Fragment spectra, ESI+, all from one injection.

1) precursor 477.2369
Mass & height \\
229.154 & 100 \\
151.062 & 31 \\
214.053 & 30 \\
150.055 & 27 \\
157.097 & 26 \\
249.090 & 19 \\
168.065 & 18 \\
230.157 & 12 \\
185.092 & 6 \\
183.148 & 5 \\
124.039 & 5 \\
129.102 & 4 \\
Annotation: C20H37N4O7S+; most likely C20H36N4O7S as [M+H]+. No structure assigned. Class: Polypeptides. (p = 0.91). RT = 229 s.
Ranked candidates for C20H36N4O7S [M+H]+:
0.08 CCC(C)C(NC(=O)C1CCCN1C(=O)C(CCS(C)=O)NC(=O)C(N)C(C)O)C(=O)O (in silico)
0.03 CC(C)CC(NC(=O)C1CCCN1C(=O)C(CCS(C)=O)NC(=O)C(N)C(C)O)C(=O)O (in silico)
0.89 other

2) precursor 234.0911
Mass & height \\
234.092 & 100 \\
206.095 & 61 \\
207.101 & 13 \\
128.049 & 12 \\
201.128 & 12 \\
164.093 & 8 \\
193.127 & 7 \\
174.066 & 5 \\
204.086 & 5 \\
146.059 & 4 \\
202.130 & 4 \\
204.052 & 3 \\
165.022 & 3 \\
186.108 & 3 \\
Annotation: C16H12NO+; most likely C16H11NO as [M+H]+. No structure assigned. (p = 0.95). RT = 503 s

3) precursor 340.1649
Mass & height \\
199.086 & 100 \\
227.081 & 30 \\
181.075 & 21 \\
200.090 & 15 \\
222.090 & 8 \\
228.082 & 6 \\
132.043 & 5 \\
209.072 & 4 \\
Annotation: C19H22N3O3+; most likely C19H21N3O3 as [M+H]+. No structure assigned. Class: Harmala alkaloids. (p = 0.92). RT = 451 s.
Ranked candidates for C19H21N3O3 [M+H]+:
0.34 CCC(C)C(NC(=O)c1cc2c([nH]c3ccccc32)c(C)n1)C(=O)O
0.23 Cc1nc(C(=O)NC(CC(C)C)C(=O)O)cc2c1[nH]c1ccccc12
0.43 other

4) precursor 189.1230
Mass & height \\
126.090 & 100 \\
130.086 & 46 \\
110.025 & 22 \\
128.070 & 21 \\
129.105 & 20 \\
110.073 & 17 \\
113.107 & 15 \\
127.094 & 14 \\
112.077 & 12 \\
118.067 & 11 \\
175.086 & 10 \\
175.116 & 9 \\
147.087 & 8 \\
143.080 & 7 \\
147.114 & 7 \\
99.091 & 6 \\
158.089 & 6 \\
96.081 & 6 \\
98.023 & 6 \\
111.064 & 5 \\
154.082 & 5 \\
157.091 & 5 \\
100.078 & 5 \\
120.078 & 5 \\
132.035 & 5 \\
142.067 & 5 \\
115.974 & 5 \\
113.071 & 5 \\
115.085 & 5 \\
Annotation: C8H17N2O3+; most likely C8H16N2O3 as [M+H]+. No structure assigned. Class: Carboxylic acids and derivatives. (p = 0.90). RT = 73 s.
Ranked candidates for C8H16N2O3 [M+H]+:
0.26 N-alpha-acetyllysine, CC(=O)NC(CCCCN)C(=O)O
0.04 CC(=O)NCCCC(N)CC(=O)O
0.70 other

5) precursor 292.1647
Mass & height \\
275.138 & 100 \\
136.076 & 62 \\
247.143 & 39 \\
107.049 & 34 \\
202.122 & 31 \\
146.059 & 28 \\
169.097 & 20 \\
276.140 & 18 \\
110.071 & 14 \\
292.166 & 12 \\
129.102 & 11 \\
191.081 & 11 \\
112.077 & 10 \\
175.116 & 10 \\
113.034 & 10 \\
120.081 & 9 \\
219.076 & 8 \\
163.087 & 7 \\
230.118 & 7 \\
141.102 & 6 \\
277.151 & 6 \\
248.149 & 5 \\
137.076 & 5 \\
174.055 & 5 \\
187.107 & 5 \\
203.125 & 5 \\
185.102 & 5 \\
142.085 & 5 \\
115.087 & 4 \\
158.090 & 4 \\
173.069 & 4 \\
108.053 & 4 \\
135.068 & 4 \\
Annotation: Composition C15H22N3O3+; not identified further. (p = 0.98). RT = 97 s

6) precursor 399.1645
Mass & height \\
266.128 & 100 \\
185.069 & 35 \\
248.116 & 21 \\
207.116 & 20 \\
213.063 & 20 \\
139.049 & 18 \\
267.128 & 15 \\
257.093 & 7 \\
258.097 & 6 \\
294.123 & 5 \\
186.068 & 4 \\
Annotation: C20H23N4O5+; most likely C20H22N4O5 as [M+H]+. No structure assigned. (p = 0.95). RT = 492 s.
Ranked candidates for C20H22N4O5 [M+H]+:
0.22 CC(C)C(NC(=O)c1cc2c(cn1)[nH]c1ccccc12)C(=O)NC(CO)C(=O)O (in silico)
0.78 other

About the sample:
Source: Cutibacterium acnes
Mass spectrometer: maXis
Study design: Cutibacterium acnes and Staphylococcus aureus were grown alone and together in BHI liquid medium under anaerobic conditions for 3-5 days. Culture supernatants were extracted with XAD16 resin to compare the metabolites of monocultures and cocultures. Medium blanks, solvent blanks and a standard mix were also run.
Run details: setting: anaerobic culture; treatment: monoculture; material: culture supernatant XAD16 extract; strain: KPA171202; method: C18 reversed phase, ESI positive, maXis Q-TOF; medium: BHI liquid medium
Title: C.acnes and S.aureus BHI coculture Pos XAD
